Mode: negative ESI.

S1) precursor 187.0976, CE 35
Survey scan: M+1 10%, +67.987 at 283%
41.9982:11 43.0186:13[C2H3O-] 57.0342:9[C3H5O-] 59.0134:21[C2H3O2-] 61.9880:12 89.0240:50[C3H5O3- (loss of C6H10O)] 97.0655:15[C6H9O- (loss of C3H6O3)] 99.9254:9 123.0810:7[C8H11O- (loss of CH2O2 + H2O)] 125.0966:100[C8H13O- (loss of CH2O3)] 128.0152:7 187.0972:15[precursor]
Annotation: Composition C9H15O4-; not identified further. Class: Fatty Acyls. Confidence 1.00. Retention 6.6 min.

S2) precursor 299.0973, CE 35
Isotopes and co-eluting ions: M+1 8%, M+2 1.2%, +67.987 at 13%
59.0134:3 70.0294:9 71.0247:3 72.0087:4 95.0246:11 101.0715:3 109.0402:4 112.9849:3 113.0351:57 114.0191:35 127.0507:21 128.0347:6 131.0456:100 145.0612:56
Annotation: Level 4: C13H18FN2O3P | [M-H]-. Retention 8.6 min.

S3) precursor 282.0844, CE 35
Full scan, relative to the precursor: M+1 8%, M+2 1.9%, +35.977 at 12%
80.0251:2 82.0407:2[C3H4N3-] 92.9276:4 107.0358:6[C4H3N4-] 108.0198:8[C4H2N3O-] 126.0302:6[C4H4N3O2-] 133.0149:35 150.0414:100[C5H4N5O-] 282.0836:3[precursor]
Annotation: [M-H]- of Guanosine (C10H13N5O5); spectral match. Nc1nc2c(ncn2C2OC(CO)C(O)C2O)c(=O)[nH]1. Compound class: Nucleosides, nucleotides, and analogues / Purine nucleosides. Retention 6.7 min.

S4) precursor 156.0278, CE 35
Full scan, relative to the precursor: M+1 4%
41.9981:2 59.0134:41[C2H3O2- (loss of C2H4NNaO2)] 60.0168:9 74.0243:100[C2H4NO2- (loss of C2H3NaO2)]
Annotation: Composition C4H7NNaO4-; not identified further. Another ion of the same compound would help confirm this. Confidence 0.90. Retention 8.3 min.

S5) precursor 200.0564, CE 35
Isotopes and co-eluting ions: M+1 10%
41.9981:13[CNO-] 43.0185:7[C2H3O-] 55.0185:9[C3H3O-] 59.0134:7[C2H3O2-] 61.9879:7 66.0345:34[C4H4N-] 68.0137:15[C3H2NO-] 82.0293:100[C4H4NO-] 83.9304:5 87.0082:59[C3H3O3-] 94.0292:11[C5H4NO-] 110.0241:61[C5H4NO2- (loss of C3H6O3)] 122.0240:11[C6H4NO2- (loss of C2H6O3)] 140.0346:5[C6H6NO3- (loss of C2H4O2)]
Annotation: Likely formula C8H11NO5 ([M-H]-, ion C8H10NO5-). Confidence 0.85. Retention 4.3 min.
Chance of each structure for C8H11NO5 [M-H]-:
  2-(hydroxymethyl)-5-(1,2-oxazol-5-yl)oxolane-3,4-diol, OCC1OC(c2ccno2)C(O)C1O (0.26)
  N#CC=CC1(O)OCC(O)C(O)C1O (0.07)
  none of these (0.67)

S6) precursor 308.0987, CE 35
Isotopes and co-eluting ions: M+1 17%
59.0134:4 61.9879:4 128.0347:100[C5H6NO3-] 143.0257:12 144.0292:10[C5H6NO4-] 226.0322:2
Annotation: Likely formula C11H19NO9 ([M-H]-, ion C11H18NO9-). Confidence 0.92. Retention 7.5 min.
Chance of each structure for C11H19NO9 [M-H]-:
  NC(CCC(=O)OC1OC(CO)C(O)C(O)C1O)C(=O)O (0.21)
  NC(CCC(=O)OC(C=O)C(O)C(O)C(O)CO)C(=O)O (0.05)
  NC(CCC(=O)O)C(=O)OCC(O)C(O)C(O)C(O)C=O (0.05)
  none of these (0.69)

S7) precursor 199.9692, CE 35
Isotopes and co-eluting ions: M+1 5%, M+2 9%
41.9982:9[CNO-] 45.0662:5 45.9931:5 46.9895:4 61.9879:87 71.9910:8[C2H2NS-] 74.0066:74[C2H4NS-] 80.9647:100[HO3S-] 112.9367:10[HO3S2- (loss of C3H5NO2)] 120.0124:12[C3H6NO2S- (loss of SO3)] 136.0068:10[C3H6NO3S- (loss of O2S)] 196.7751:5
Annotation: Composition C3H6NO5S2-; not identified further. Class: Carboxylic acids and derivatives. Confidence 1.00. Retention 7.7 min.

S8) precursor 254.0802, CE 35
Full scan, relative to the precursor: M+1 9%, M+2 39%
44.0138:8[CH2NO-] 61.9879:19 71.0134:13[C3H3O2-] 71.0498:13[C4H7O-] 88.0399:100[C3H6NO2-] 99.0447:3 146.0816:26[C6H12NO3-] 218.1025:15[C9H16NO5- (loss of HCl)]
Annotation: Composition C9H17ClNO5-; not identified further. Class: Organooxygen compounds. Confidence 1.00. Retention 6.5 min.

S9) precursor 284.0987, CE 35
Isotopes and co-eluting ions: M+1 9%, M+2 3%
74.0243:31[C2H4NO2-] 104.0348:100[C3H6NO3-] 113.0351:2 131.0456:4
Annotation: Best formula C8H17NO7 as [M+HCOO]-; not identified further. Retention 8.6 min.

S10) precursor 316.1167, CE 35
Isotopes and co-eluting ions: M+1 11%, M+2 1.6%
59.0134:100[C2H3O2-] 78.9586:69[O3P-] 152.9951:11[C3H6O5P-] 168.0424:31[C4H11NO4P-] 171.0056:2 242.0789:39[C7H17NO6P- (loss of C3H6O2)]
Annotation: Composition C10H23NO8P-; not identified further. Class: Glycerophospholipids. Confidence 1.00. Retention 8.5 min.

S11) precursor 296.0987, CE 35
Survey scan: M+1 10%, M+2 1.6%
59.0134:2 72.0197:3 72.0451:7[C3H6NO-] 74.0243:79[C2H4NO2-] 116.0095:4 116.0347:100[C4H6NO3-] 116.9279:4
Annotation: Tentative composition C10H18NO9-. Confidence 0.68. Retention 7.2 min.

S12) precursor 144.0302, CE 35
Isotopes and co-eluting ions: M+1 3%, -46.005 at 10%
41.9981:63[CNO-] 44.0137:3 52.0188:9[C3H2N- (loss of C2H4O4)] 54.0345:2 55.0185:4 61.9879:19 72.0450:11[C3H6NO- (loss of C2O3)] 82.0294:100[C4H4NO- (loss of CH2O3)] 99.0082:2 126.0191:12[C5H4NO3- (loss of H2O)]
Annotation: Composition C5H6NO4-; not identified further. Confidence 1.00. Retention 7.2 min.

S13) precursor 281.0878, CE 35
57.0342:11[C3H5O-] 87.0083:8[C3H3O3-] 103.0395:100[C4H7O3-] 116.9279:3
Annotation: Composition C10H17O9-; not identified further. Confidence 0.99. Retention 5.6 min.

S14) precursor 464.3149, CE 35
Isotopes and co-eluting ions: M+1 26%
78.9586:100[O3P-] 122.0008:5[C2H5NO3P-] 140.0112:59[C2H7NO4P-] 152.9952:9[C3H6O5P-] 196.0373:76[C5H11NO5P-] 197.0406:3 255.2322:6[C16H31O2-] 265.2522:4 267.2683:37[C18H35O-] 403.2613:2 464.3131:39[precursor]
Annotation: Composition C23H47NO6P-; not identified further. Class: Glycerophospholipids. Confidence 1.00. Retention 5.5 min.

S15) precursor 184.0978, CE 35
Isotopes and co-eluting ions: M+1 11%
41.0030:13[C2HO-] 43.0185:12[C2H3O-] 57.0341:13[C3H5O-] 59.0134:41[C2H3O2-] 72.0451:60[C3H6NO-] 84.0450:34[C4H6NO-] 102.9897:7 124.1215:17 124.9253:7 134.1573:8 140.1076:8[C8H14NO- (loss of CO2)] 148.0384:8 178.2079:7 184.0972:100[precursor]
Annotation: Likely formula C9H15NO3 ([M-H]-, ion C9H14NO3-). Confidence 0.91. Retention 6.9 min.

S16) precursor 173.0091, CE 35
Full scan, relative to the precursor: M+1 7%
41.0029:94[C2HO-] 43.0185:34[C2H3O-] 53.0029:13[C3HO-] 55.0185:22[C3H3O-] 57.0342:16[C3H5O-] 59.0134:36[C2H3O2-] 68.9954:35 71.0135:100[C3H3O2-] 87.0083:10[C3H3O3- (loss of C3H2O3)] 99.0083:19[C4H3O3- (loss of C2H2O3)] 112.9875:10[C4HO4- (loss of C2H4O2)] 113.0543:13 124.9876:12 142.9980:21[C5H3O5- (loss of CH2O)]
Annotation: Composition C6H5O6-; not identified further. Confidence 1.00. Retention 4.3 min.

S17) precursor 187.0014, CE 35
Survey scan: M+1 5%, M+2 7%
41.0028:4[C2HO-] 43.0185:22[C2H3O-] 59.0134:5[C2H3O2-] 89.0239:100[C3H5O3- (loss of H3PO4)]
Annotation: Level 4: C3H9O7P | [M-H]-. Retention 6.9 min.

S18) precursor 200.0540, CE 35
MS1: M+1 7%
41.9982:5[CNO-] 45.9930:2 59.0135:5[C2H3O2-] 61.9879:100 62.9889:2 74.0243:79[C2H4NO2-] 118.0504:46[C4H8NO3- (loss of C2H3NaO2)]
Annotation: Composition C6H11NNaO5-; not identified further. Another ion of the same compound would help confirm this. Confidence 0.92. Retention 8.4 min.

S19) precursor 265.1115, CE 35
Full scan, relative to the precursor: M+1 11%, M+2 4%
80.9647:100[HO3S-]
Annotation: Composition C11H21O5S-; not identified further. Confidence 0.93. Retention 6.0 min.

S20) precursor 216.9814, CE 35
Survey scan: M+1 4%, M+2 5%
42.9992:5 43.0186:2 59.0134:35 61.9881:3 79.9572:2 89.0239:23 93.0341:100[C6H5O-] 96.9596:7[HO4S-] 99.9253:6 116.9279:24 137.0237:38[C7H5O3- (loss of SO3)] 174.9920:3 216.9808:2[precursor]
Annotation: Likely formula C7H6O6S ([M-H]-, ion C7H5O6S-). Class: Organic sulfuric acids and derivatives. Confidence 0.99. Retention 6.4 min.

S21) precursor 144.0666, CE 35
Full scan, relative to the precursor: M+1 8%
41.9981:4[CNO-] 45.9931:2 55.0186:2 57.0341:4[C3H5O- (loss of C3H5NO2)] 61.9880:47 74.0243:100[C2H4NO2- (loss of C4H6O)] 86.0245:3 144.0660:10[precursor]
Annotation: Composition C6H10NO3-; not identified further. Confidence 1.00. Retention 7.0 min.

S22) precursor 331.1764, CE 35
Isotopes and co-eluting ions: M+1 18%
55.0186:12[C3H3O-] 57.0342:23[C3H5O-] 59.0135:25[C2H3O2-] 61.9880:15 68.9953:10 71.0135:12[C3H3O2-] 75.0083:100[C2H3O3-] 85.0290:89[C4H5O2-] 103.0396:9[C4H7O3-] 112.9850:25 113.0238:34[C5H5O3-] 116.9282:13 296.7337:9 331.1755:22[precursor]
Annotation: Composition C16H27O7-; not identified further. Confidence 1.00. Retention 5.7 min.

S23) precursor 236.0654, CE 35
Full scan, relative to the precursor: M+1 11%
59.0134:39[C2H3O2-] 60.0167:9 61.9879:100 67.0298:5[C3H3N2-] 72.0087:7[C2H2NO2-] 80.0376:5 81.0453:11[C4H5N2-] 93.0453:51[C5H5N2-] 108.0561:5[C5H6N3-] 110.0718:12[C5H8N3-] 118.0406:4 136.0511:4[C6H6N3O-] 137.0350:13[C6H5N2O2- (loss of C2H6NNaO2)] 154.0615:97[C6H8N3O2- (loss of C2H3NaO2)]
Annotation: Composition C8H11N3NaO4-; not identified further. Class: Carboxylic acids and derivatives. Another ion of the same compound would help confirm this. Confidence 0.92. Retention 8.9 min.

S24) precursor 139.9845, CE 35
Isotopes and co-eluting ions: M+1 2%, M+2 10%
41.0273:3 41.9982:4[CNO- (loss of CH6OS2)] 51.0305:3 71.9613:3 76.0222:11[C2H6NS- (loss of O2S)] 95.9340:100 139.9840:20[precursor]
Annotation: Likely formula C2H7NO2S2 ([M-H]-, ion C2H6NO2S2-). Confidence 0.94. Retention 6.0 min.
Chance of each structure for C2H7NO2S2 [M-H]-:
  Thiotaurine, NCCS(=O)(O)=S (0.22)
  [hydroxysulfonothioyl(methyl)amino]methane, CN(C)S(=O)(O)=S (0.06)
  none of these (0.72)

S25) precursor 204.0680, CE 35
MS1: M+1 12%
44.9978:16[CHO2-] 59.0134:36[C2H3O2-] 72.9927:74[C2HO3-] 74.0006:7 75.0083:18[C2H3O3-] 83.9304:17 84.0210:5 116.0500:85[C8H6N- (loss of C3H4O3)] 128.0499:49[C9H6N- (loss of C2H4O3)] 130.0656:66[C9H8N- (loss of C2H2O3)] 142.0655:56[C10H8N- (loss of CH2O3)] 158.0605:100[C10H8NO- (loss of CH2O2)] 186.0552:20[C11H8NO2- (loss of H2O)] 204.0657:43[precursor]
Annotation: Composition C11H10NO3-; not identified further. Class: Indoles and derivatives. Confidence 0.92. Retention 4.6 min.

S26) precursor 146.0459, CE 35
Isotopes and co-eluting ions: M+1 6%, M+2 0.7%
74.0243:3 102.0555:100[C4H8NO2- (loss of CO2)] 128.0347:24[C5H6NO3- (loss of H2O)] 146.0452:10[precursor]
Annotation: Composition C5H8NO4-; not identified further. Class: Carboxylic acids and derivatives. Confidence 1.00. Retention 8.9 min.

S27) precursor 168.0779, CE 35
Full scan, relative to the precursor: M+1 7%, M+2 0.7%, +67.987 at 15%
41.9981:8[CNO-] 44.9978:6[CHO2-] 71.0135:4 72.0087:100[C2H2NO2- (loss of C5H8N2)] 76.0739:2 80.9649:3 81.0454:3 100.0399:27[C4H6NO2- (loss of C3H4N2)] 107.0608:15[C6H7N2- (loss of CH3NO2)] 114.0834:2 118.9634:3 151.0506:55[C7H7N2O2- (loss of NH3)] 168.0771:71[precursor]
Annotation: Composition C7H10N3O2-; not identified further. Class: Carboxylic acids and derivatives. Confidence 1.00. Retention 8.9 min.

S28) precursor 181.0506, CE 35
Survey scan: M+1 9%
41.9981:94 44.9978:17[CHO2-] 59.0135:11[C2H3O2-] 72.9927:82[C2HO3-] 74.0005:8 93.0341:8[C6H5O- (loss of C3H4O3)] 106.0422:3 107.0497:18[C7H7O- (loss of C2H2O3)] 117.0341:3 119.0496:80[C8H7O- (loss of CH2O3)] 134.0367:29[C8H6O2-•] 135.0445:100[C8H7O2- (loss of CH2O2)] 163.0395:49[C9H7O3- (loss of H2O)] 181.0499:27[precursor]
Annotation: Composition C9H9O4-; not identified further. Confidence 0.99. Retention 5.9 min.

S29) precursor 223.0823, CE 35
59.0134:100[C2H3O2-] 60.0168:15
Annotation: Composition C8H15O7-; not identified further. Confidence 0.99. Retention 5.8 min.

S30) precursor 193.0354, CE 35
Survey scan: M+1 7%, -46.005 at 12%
41.0029:9[C2HO-] 43.0185:10[C2H3O-] 44.9978:11[CHO2-] 55.0185:6[C3H3O-] 57.0342:11[C3H5O-] 59.0134:100[C2H3O2-] 71.0134:39[C3H3O2-] 72.9927:53[C2HO3-] 73.0291:16[C3H5O2-] 78.9587:4 85.0290:25[C4H5O2-] 95.0135:3 101.0239:7[C4H5O3- (loss of C2H4O4)] 113.0238:22[C5H5O3- (loss of CH4O4)]
Annotation: Composition C6H9O7-; not identified further. Class: Organooxygen compounds. Confidence 1.00. Retention 8.9 min.

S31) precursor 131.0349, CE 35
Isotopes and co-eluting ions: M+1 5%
41.9981:3 58.0294:2 59.0134:4[C2H3O2- (loss of C3H4O2)] 69.0342:2 85.0657:2 87.0447:100[C4H7O2- (loss of CO2)] 113.0240:3 131.0345:9[precursor]
Annotation: Composition C5H7O4-; not identified further. Confidence 1.00. Retention 6.6 min.

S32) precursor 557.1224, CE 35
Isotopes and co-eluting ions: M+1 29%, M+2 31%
71.0136:7[C3H3O2-] 75.0085:3 85.0292:10[C4H5O2-] 87.0085:4[C3H3O3-] 95.0135:5[C5H3O2-] 99.0084:5[C4H3O3-] 113.0241:18[C5H5O3-] 175.0244:3 225.0550:4[C14H9O3-] 345.1123:4 353.0943:3 363.0786:8[C22H16ClO3-] 381.0891:100[C22H18ClO4-] 557.1212:13[precursor]
Annotation: Likely formula C28H27ClO10 ([M-H]-, ion C28H26ClO10-). Confidence 0.97. Retention 5.8 min.

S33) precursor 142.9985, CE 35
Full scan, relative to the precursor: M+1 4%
41.0028:100[C2HO-] 41.9981:4 43.0185:50[C2H3O- (loss of C3O4)] 53.0028:50[C3HO- (loss of C2H2O4)] 59.0134:17[C2H3O2- (loss of C3O3)] 61.0179:4 68.9978:8[C3HO2- (loss of C2H2O3)] 71.0134:27[C3H3O2- (loss of C2O3)] 83.9305:4 87.0083:6[C3H3O3- (loss of C2O2)] 96.9925:13[C4HO3- (loss of CH2O2)] 112.9874:7[C4HO4- (loss of CH2O)] 124.9874:10 142.9980:18[precursor]
Annotation: Composition C5H3O5-; not identified further. Confidence 1.00. Retention 4.3 min.

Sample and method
Sample origin: Homo sapiens
Mass spectrometer: Thermo Orbitrap Fusion Lumos Tribrid
Study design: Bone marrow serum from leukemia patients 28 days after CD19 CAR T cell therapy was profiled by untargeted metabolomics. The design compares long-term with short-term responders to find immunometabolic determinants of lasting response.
Method: HILIC negative
Time: day 28 after CAR T infusion
Material: bone marrow serum
Clinical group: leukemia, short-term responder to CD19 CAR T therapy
Treatment: CD19 CAR T cell therapy
Study: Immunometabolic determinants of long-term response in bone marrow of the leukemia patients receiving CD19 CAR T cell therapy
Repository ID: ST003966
